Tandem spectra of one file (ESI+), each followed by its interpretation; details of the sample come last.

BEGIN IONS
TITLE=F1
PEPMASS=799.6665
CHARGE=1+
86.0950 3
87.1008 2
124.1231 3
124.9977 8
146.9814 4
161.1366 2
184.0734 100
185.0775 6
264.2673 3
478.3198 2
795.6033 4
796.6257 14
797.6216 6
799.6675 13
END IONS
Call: C46H92N2O6P+; most likely C46H91N2O6P as [M+H]+. No structure assigned. Class: Sphingolipids. Estimated probability 0.95. It comes off at 9.5 min.
Peaks: 799.6675 precursor; 184.0734 C5H15NO4P+; 124.9977 C4HN2O3+

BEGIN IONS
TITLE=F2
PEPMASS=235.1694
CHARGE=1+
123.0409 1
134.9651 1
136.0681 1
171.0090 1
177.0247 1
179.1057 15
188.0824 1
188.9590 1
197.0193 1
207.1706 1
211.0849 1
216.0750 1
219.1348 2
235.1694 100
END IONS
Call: Ion formula C15H23O2+; adduct and structure open. Estimated probability 0.97. It comes off at 7.2 min.
Peaks: 235.1694 precursor; 179.1057 C11H15O2+ loss of C4H8

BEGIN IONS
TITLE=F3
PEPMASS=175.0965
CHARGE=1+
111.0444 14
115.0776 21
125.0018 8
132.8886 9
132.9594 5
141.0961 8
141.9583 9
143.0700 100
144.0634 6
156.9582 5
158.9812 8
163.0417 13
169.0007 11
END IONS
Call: C8H15O4+; most likely C8H14O4 as [M+H]+. No structure assigned. Estimated probability 0.91. It comes off at 3.1 min.
Peaks: 143.0700 C7H11O3+ loss of CH4O; 111.0444 C6H7O2+ loss of C2H8O2
Structure candidates for C8H14O4 [M+H]+, most likely first: 0.41 Dimethyl adipate, COC(=O)CCCCC(=O)OC; 0.59 not listed

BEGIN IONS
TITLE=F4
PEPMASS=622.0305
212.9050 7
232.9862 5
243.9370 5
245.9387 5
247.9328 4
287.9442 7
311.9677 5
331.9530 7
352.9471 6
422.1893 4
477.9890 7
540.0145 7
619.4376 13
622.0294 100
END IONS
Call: No annotation. It comes off at 8.8 min.

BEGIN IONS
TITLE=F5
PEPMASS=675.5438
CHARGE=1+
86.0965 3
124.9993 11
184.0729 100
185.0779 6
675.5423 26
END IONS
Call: Lipid SM 32:1;O2 (C37H75N2O6P, [M+H]+); chains and positions are not fixed. Estimated probability 0.96. It comes off at 11.1 min.
Peaks: 675.5423 precursor; 184.0729 C5H15NO4P+; 124.9993 C2H6O4P+

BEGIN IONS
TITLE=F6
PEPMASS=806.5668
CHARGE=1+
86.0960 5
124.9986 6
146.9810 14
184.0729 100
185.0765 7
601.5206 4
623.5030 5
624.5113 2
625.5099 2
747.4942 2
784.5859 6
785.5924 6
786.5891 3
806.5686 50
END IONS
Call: C46H81NO8P+; most likely C46H80NO8P as [M+H]+. No structure assigned. Class: Glycerophospholipids. Estimated probability 0.94. It comes off at 12.1 min.
Peaks: 806.5686 precursor; 623.5030 C41H67O4+; 184.0729 C5H15NO4P+; 124.9986 C2H6O4P+; 86.0960 C5H12N+

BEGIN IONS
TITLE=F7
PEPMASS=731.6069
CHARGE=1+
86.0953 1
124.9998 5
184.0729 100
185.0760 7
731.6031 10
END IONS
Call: Ion formula C41H84N2O6P+; adduct and structure open. Class: Sphingolipids. Estimated probability 1.00. It comes off at 11.4 min.
Peaks: 731.6031 precursor; 184.0729 C5H15NO4P+; 124.9998 C2H6O4P+

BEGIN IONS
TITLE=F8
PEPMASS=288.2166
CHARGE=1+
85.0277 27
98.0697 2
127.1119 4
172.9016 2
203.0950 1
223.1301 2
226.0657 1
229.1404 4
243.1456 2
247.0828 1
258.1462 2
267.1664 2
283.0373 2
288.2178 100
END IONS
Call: Ion formula C15H30NO4+; adduct and structure open. Class: Fatty Acyls. Estimated probability 1.00. It comes off at 3.7 min.
Peaks: 288.2178 precursor; 127.1119 C8H15O+; 85.0277 C4H5O2+

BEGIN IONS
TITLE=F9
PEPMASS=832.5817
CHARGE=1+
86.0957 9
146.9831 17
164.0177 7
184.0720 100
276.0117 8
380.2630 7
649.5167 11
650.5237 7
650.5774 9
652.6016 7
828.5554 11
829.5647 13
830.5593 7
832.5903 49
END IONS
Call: Ion formula C46H84NNaO8P+; adduct and structure open. Class: Glycerophospholipids. Another ion of the same compound would help confirm this. Estimated probability 0.97. It comes off at 8.5 min.
Peaks: 146.9831 C4H4O4P+; 86.0957 C5H12N+

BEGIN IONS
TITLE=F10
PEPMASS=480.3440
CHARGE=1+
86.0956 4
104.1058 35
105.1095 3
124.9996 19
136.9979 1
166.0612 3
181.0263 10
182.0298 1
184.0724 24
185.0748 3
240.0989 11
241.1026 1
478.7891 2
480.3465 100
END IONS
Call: C24H50NO6P, seen as [M+H]+: LPC O-16:1. Double-bond position and branching are not determined. Compound class: ether lysophosphatidylcholine. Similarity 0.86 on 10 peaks. It comes off at 7.5 min.
Peaks: 480.3465 precursor; 240.0989 C8H19NO5P+; 184.0724 C5H15NO4P+; 181.0263 C5H10O5P+; 124.9996 C2H6O4P+; 104.1058 C5H14NO+; 86.0956 C5H12N+

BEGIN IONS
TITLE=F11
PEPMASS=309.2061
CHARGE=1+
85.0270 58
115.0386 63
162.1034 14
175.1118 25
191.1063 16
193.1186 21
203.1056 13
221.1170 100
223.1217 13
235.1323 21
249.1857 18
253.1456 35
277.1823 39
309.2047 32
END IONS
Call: Ion formula C18H29O4+; adduct and structure open. Estimated probability 0.97. It comes off at 7.3 min.
Peaks: 309.2047 precursor; 235.1323 C14H19O3+ loss of C4H10O; 221.1170 C13H17O3+ loss of C5H12O; 191.1063 C12H15O2+; 175.1118 C12H15O+; 162.1034 C11H14O+•; 115.0386 C5H7O3+
Structure candidates for C18H28O4 [M+H]+, most likely first: 0.47 5-O-Methylembelin, CCCCCCCCCCCC1=C(O)C(=O)C=C(OC)C1=O; 0.53 not listed

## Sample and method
Instrument: maXis 4G
Run type: blank
Dataset: Nobel twin study blood plasma
